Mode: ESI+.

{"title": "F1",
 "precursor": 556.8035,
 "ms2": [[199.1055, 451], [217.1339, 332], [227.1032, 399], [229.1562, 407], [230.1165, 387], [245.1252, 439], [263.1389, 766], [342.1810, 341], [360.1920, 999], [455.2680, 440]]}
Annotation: Not annotated. tR 4.6 min.

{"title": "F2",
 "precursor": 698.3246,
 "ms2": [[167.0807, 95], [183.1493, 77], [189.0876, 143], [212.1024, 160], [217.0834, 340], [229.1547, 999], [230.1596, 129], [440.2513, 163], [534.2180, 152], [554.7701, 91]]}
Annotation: Unassigned. tR 4.7 min.

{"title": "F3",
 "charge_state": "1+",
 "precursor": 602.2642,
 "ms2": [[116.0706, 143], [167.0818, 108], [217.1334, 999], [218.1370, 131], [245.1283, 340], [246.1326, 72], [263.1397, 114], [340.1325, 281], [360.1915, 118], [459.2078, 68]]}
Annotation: Likely formula C29H39N5O7S ([M+H]+, ion C29H40N5O7S+). tR 4.8 min.
Structure candidates for C29H39N5O7S [M+H]+, most likely first: CSCCC(NC(=O)C1CCC(=O)N1)C(=O)N1CCCC1C(=O)NC(Cc1ccccc1)C(=O)N1CCCC1C(=O)O (in silico) (22%) | not listed (78%)
Fragment ions: 245.1283 = C14H17N2O2+ | 217.1334 = C13H17N2O+ | 167.0818 = C8H11N2O2+ | 116.0706 = C5H10NO2+

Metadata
Species: Staphylococcus aureus
Acquired on: impact
Medium: RPMI + 10% LB
Method: positive polarity, MS2
Time: 1.0 h
Strain: TCH1516
Title: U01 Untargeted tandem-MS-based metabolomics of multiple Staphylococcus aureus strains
